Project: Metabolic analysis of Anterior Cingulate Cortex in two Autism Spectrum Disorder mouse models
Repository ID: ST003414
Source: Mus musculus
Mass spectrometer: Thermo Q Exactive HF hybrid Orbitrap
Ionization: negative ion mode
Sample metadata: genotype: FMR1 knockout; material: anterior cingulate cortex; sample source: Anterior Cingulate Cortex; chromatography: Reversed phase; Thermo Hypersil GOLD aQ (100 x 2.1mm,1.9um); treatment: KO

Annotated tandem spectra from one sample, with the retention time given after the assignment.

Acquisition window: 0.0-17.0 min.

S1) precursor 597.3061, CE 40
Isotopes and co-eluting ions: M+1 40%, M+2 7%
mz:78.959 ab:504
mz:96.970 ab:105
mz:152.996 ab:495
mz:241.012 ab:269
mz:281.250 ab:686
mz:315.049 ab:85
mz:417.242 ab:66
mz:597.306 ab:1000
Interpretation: Lipid: LPI 18:1 (C27H51O12P, [M-H]-). Elutes at 14.6 min.
Peak formulas, by exact mass: 597.306: C27H50O12P- (precursor); 417.242: C21H38O6P-; 315.049: C9H16O10P-; 281.250: C18H33O2-; 241.012: C6H10O8P-; 152.996: C3H6O5P-; 96.970: H2O4P-; 78.959: O3P-

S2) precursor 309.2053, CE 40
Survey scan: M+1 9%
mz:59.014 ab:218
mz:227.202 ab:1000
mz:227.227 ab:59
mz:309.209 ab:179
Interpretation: Ion C16H30NaO4-, likely [M-H+HCOONa]- of C15H30O2; structure open. Another ion of the same compound would help confirm this. Elutes at 14.3 min.
Peak formulas, by exact mass: 309.209: C16H30NaO4- (precursor); 227.202: C14H27O2-; 59.014: C2H3O2-

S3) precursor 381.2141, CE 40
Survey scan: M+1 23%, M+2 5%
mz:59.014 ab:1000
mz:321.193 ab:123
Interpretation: The ion is best explained as C17H33O9-. Elutes at 14.1 min.
Peak formulas, by exact mass: 321.193: C15H29O7-; 59.014: C2H3O2-

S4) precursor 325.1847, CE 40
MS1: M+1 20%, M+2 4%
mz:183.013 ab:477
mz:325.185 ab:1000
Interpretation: The ion is C18H29O3S-. Class: Benzene and substituted derivatives. Elutes at 14.2 min.
Peak formulas, by exact mass: 325.185: C18H29O3S- (precursor); 183.013: C8H7O3S-

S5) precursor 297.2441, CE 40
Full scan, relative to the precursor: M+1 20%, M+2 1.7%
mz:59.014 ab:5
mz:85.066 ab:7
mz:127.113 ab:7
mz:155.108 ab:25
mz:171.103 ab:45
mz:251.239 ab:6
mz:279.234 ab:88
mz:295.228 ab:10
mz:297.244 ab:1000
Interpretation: The ion is C18H33O3-. Class: Fatty Acyls. Elutes at 14.0 min.
Peak formulas, by exact mass: 297.244: C18H33O3- (precursor); 279.234: C18H31O2-; 251.239: C17H31O-; 171.103: C9H15O3-; 155.108: C9H15O2-; 127.113: C8H15O-; 85.066: C5H9O-; 59.014: C2H3O2-

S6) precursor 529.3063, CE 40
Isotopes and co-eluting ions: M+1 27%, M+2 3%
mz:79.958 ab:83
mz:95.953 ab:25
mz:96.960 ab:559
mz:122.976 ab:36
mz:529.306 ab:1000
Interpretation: Ion C24H49O10S-, likely [M-H]- of C24H50O10S; structure open. Elutes at 14.2 min.
Chance of each structure for C24H50O10S [M-H]-: CCCCCCCCCCCCOCCOCCOCCOCCOCCOCCOS(=O)(=O)O, p=0.48; something else, p=0.52
Peak formulas, by exact mass: 529.306: C24H49O10S- (precursor); 122.976: C2H3O4S-; 96.960: HO4S-

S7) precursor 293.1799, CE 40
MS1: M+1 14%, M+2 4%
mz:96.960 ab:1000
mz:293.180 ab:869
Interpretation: Ion C14H29O4S-, likely [M-H]- of C14H30O4S; structure open. Elutes at 14.2 min.
Chance of each structure for C14H30O4S [M-H]-: Myristyl sulfate, CCCCCCCCCCCCCCOS(=O)(=O)O, p=0.30; sodium-tetradecyl-sulfate, CCCCC(CC)CCC(CC(C)C)OS(=O)(=O)O, p=0.14; something else, p=0.56
Peak formulas, by exact mass: 293.180: C14H29O4S- (precursor); 96.960: HO4S-

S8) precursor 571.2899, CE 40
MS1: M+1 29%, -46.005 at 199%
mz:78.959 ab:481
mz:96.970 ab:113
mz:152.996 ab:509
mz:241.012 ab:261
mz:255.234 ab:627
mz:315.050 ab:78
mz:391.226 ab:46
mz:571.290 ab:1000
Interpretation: Lipid: LPI 16:0 (C25H49O12P, [M-H]-). Elutes at 14.5 min.
Peak formulas, by exact mass: 571.290: C25H48O12P- (precursor); 391.226: C19H36O6P-; 315.050: C9H16O10P-; 255.234: C16H31O2-; 241.012: C6H10O8P-; 152.996: C3H6O5P-; 96.970: H2O4P-; 78.959: O3P-

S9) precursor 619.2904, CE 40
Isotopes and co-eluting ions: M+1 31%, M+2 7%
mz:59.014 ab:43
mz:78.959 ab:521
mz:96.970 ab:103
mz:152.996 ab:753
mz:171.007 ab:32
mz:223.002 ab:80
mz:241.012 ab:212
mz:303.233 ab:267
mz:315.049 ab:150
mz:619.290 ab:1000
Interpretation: LPI 20:4, C29H49O12P, [M-H]-; lysophosphatidylinositol by its class-specific fragments. The chain is known only by its carbons and double bonds. Elutes at 14.2 min.
Peak formulas, by exact mass: 619.290: C29H48O12P- (precursor); 315.049: C9H16O10P-; 303.233: C20H31O2-; 241.012: C6H10O8P-; 223.002: C6H8O7P-; 171.007: C3H8O6P-; 152.996: C3H6O5P-; 96.970: H2O4P-; 78.959: O3P-; 59.014: C2H3O2-

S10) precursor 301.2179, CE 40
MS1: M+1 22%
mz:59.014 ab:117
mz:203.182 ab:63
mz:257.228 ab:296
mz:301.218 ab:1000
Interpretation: C20H30O2, seen as [M-H]-: FA 20:5. (fatty acid). Elutes at 14.3 min.
Peak formulas, by exact mass: 301.218: C20H29O2- (precursor); 257.228: C19H29-; 203.182: C15H23-; 59.014: C2H3O2-

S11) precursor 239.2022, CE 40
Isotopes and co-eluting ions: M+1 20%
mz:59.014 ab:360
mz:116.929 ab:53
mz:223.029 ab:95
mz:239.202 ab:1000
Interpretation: The ion is C15H27O2-. Elutes at 14.1 min.
Peak formulas, by exact mass: 239.202: C15H27O2- (precursor); 59.014: C2H3O2-

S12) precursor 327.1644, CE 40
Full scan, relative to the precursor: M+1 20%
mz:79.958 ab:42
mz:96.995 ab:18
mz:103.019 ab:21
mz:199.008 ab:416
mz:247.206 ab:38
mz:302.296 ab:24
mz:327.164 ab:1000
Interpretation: Ion C17H27O4S-, likely [M-H]- of C17H28O4S; structure open. Elutes at 14.0 min.
Peak formulas, by exact mass: 327.164: C17H27O4S- (precursor); 199.008: C8H7O4S-

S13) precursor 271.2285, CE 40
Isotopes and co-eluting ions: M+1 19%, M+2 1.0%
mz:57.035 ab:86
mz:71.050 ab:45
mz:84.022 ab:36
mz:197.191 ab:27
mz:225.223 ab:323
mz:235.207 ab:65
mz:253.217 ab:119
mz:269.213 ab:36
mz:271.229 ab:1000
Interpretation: The ion is C16H31O3-. Elutes at 14.1 min.
Peak formulas, by exact mass: 271.229: C16H31O3- (precursor); 253.217: C16H29O2-; 235.207: C16H27O-; 225.223: C15H29O-; 197.191: C13H25O-; 71.050: C4H7O-; 57.035: C3H5O-

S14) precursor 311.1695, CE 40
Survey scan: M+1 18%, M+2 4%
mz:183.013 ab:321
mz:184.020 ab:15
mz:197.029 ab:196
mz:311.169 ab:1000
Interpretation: Ion C17H27O3S-, likely [M-H]- of C17H28O3S; structure open. Class: Benzene and substituted derivatives. Elutes at 13.8 min.
Chance of each structure for C17H28O3S [M-H]-: 4-undecan-3-ylbenzenesulfonic acid, CCCCCCCCC(CC)c1ccc(S(=O)(=O)O)cc1, p=0.13; 4-undecan-6-ylbenzenesulfonic acid, CCCCCC(CCCCC)c1ccc(S(=O)(=O)O)cc1, p=0.11; C11-LAS, CCCCCCC(CCCC)c1ccc(S(=O)(=O)O)cc1, p=0.07; 4-undecan-2-ylbenzenesulfonic acid, CCCCCCCCCC(C)c1ccc(S(=O)(=O)O)cc1, p=0.07; something else, p=0.62
Peak formulas, by exact mass: 311.169: C17H27O3S- (precursor); 197.029: C9H9O3S-; 183.013: C8H7O3S-

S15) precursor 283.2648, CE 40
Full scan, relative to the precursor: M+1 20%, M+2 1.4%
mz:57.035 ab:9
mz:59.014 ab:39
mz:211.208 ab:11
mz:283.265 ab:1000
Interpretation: The ion is C18H35O2-. May be an in-source fragment. Elutes at 14.1 min.
Peak formulas, by exact mass: 283.265: C18H35O2- (precursor); 211.208: C14H27O-; 59.014: C2H3O2-; 57.035: C3H5O-

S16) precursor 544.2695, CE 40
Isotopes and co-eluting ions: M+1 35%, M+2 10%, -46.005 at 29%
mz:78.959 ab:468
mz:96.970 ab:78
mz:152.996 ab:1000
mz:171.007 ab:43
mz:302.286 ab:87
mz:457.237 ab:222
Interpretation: The ion is C26H43NO9P-. Class: Glycerophospholipids. Elutes at 14.2 min.
Peak formulas, by exact mass: 457.237: C23H38O7P-; 302.286: C21H36N-; 171.007: C3H8O6P-; 152.996: C3H6O5P-; 96.970: H2O4P-; 78.959: O3P-

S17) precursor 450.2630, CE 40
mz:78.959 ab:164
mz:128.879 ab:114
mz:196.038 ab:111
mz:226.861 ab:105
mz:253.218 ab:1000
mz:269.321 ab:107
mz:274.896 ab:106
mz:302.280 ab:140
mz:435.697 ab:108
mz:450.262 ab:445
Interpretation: Lipid: LPE 16:1 (C21H42NO7P, [M-H]-). Elutes at 14.3 min.
Peak formulas, by exact mass: 450.262: C21H41NO7P- (precursor); 253.218: C16H29O2-; 196.038: C5H11NO5P-; 78.959: O3P-

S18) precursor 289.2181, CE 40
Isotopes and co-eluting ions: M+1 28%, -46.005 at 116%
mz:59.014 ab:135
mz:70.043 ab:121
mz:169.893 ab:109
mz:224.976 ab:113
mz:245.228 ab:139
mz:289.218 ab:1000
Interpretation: The ion is C19H29O2-. Elutes at 14.4 min.
Peak formulas, by exact mass: 289.218: C19H29O2- (precursor); 245.228: C18H29-; 59.014: C2H3O2-

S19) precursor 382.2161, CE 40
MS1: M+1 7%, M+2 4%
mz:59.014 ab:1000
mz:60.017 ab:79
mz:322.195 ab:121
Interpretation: Level 4: C20H33NO4P-. Elutes at 14.3 min.

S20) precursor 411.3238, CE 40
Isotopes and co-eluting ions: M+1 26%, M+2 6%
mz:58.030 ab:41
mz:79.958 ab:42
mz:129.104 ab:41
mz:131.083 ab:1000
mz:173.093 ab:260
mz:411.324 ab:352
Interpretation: The ion is C23H43N2O4-. Class: Carboxylic acids and derivatives. Elutes at 14.3 min.
Peak formulas, by exact mass: 411.324: C23H43N2O4- (precursor); 173.093: C7H13N2O3-; 131.083: C5H11N2O2-; 129.104: C6H13N2O-; 58.030: C2H4NO-

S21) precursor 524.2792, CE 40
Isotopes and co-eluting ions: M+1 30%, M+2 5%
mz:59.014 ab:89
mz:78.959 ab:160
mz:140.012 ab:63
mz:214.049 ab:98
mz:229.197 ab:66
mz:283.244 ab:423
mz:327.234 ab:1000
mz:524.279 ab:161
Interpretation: Lipid: LPE 22:6 (C27H44NO7P, [M-H]-). Elutes at 14.3 min.
Peak formulas, by exact mass: 524.279: C27H43NO7P- (precursor); 327.234: C22H31O2-; 283.244: C21H31-; 229.197: C17H25-; 214.049: C5H13NO6P-; 140.012: C2H7NO4P-; 78.959: O3P-; 59.014: C2H3O2-

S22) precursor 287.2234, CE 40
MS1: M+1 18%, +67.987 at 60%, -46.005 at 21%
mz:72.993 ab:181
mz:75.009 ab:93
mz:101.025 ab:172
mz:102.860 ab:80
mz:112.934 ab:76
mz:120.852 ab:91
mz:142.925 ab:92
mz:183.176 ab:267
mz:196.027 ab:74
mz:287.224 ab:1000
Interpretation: The ion is C16H31O4-. Elutes at 14.1 min.
Peak formulas, by exact mass: 287.224: C16H31O4- (precursor); 183.176: C12H23O-; 101.025: C4H5O3-; 75.009: C2H3O3-; 72.993: C2HO3-

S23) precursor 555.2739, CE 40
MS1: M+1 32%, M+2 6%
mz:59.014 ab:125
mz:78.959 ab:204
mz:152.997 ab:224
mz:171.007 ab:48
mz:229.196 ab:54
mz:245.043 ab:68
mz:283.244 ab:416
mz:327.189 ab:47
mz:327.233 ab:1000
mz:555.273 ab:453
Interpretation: [M-H]- of LPG 22:6, C28H45O9P (rule-based lipid annotation). Elutes at 14.2 min.
Peak formulas, by exact mass: 555.273: C28H44O9P- (precursor); 327.233: C22H31O2-; 283.244: C21H31-; 245.043: C6H14O8P-; 171.007: C3H8O6P-; 152.997: C3H6O5P-; 78.959: O3P-; 59.014: C2H3O2-

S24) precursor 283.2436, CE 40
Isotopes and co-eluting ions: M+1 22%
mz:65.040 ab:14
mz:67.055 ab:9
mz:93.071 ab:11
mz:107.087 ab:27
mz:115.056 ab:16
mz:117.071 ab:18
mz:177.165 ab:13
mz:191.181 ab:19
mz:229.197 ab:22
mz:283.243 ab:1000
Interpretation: The ion is C21H31-. Elutes at 14.5 min.
Peak formulas, by exact mass: 283.243: C21H31- (precursor); 229.197: C17H25-; 191.181: C14H23-; 177.165: C13H21-; 117.071: C9H9-; 115.056: C9H7-; 107.087: C8H11-; 93.071: C7H9-; 67.055: C5H7-; 65.040: C5H5-

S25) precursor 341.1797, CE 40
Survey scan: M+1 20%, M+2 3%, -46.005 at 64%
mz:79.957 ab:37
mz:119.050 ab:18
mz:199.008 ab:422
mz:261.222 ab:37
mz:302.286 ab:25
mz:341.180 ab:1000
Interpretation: The ion is C18H29O4S-. Elutes at 14.3 min.
Peak formulas, by exact mass: 341.180: C18H29O4S- (precursor); 261.222: C18H29O-; 199.008: C8H7O4S-; 119.050: C8H7O-

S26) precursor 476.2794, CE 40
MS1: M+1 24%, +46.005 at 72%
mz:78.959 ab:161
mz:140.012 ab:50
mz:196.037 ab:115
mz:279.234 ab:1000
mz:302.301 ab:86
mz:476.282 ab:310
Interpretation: Fragments are those of a lysophosphatidylethanolamine. Mass fits LPE 18:2, C23H44NO7P, as [M-H]-. Elutes at 14.5 min.
Peak formulas, by exact mass: 476.282: C23H43NO7P- (precursor); 279.234: C18H31O2-; 140.012: C2H7NO4P-; 78.959: O3P-

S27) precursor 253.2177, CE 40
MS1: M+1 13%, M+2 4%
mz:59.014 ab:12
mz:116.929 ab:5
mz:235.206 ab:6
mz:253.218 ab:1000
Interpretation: The ion is C16H29O2-. Another ion of the same compound would help confirm this. Elutes at 14.6 min.
Peak formulas, by exact mass: 253.218: C16H29O2- (precursor); 59.014: C2H3O2-

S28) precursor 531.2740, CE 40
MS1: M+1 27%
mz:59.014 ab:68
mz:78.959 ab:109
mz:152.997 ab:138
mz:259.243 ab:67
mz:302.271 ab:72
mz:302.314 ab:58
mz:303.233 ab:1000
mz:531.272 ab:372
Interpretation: lysophosphatidylglycerol; LPG 20:4; C26H45O9P; [M-H]-. The chain is known only by its carbons and double bonds. Elutes at 14.2 min.
Peak formulas, by exact mass: 531.272: C26H44O9P- (precursor); 303.233: C20H31O2-; 259.243: C19H31-; 152.997: C3H6O5P-; 78.959: O3P-; 59.014: C2H3O2-

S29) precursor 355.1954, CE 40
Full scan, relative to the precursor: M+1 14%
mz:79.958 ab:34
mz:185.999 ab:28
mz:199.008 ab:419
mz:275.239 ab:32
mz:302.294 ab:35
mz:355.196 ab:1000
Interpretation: Ion C19H31O4S-, likely [M-H]- of C19H32O4S; structure open. Elutes at 14.5 min.
Peak formulas, by exact mass: 355.196: C19H31O4S- (precursor); 275.239: C19H31O-; 199.008: C8H7O4S-

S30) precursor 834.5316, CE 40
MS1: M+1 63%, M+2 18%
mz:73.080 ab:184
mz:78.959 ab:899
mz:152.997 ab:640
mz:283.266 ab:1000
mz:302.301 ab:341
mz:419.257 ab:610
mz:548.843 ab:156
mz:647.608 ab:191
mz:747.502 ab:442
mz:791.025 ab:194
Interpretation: Ion C46H77NO10P-, likely [M-H]- of C46H78NO10P; structure open. Class: Glycerophospholipids. Elutes at 14.1 min.
Peak formulas, by exact mass: 419.257: C21H40O6P-; 283.266: C18H35O2-; 152.997: C3H6O5P-; 78.959: O3P-

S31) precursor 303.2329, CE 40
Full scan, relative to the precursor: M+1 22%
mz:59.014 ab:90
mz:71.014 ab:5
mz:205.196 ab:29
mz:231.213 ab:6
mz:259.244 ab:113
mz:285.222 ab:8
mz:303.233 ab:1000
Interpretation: Ion C20H31O2-, likely [M-H]- of C20H32O2; structure open. Class: Fatty Acyls. Elutes at 14.6 min.
Peak formulas, by exact mass: 303.233: C20H31O2- (precursor); 259.244: C19H31-; 231.213: C17H27-; 205.196: C15H25-; 71.014: C3H3O2-; 59.014: C2H3O2-
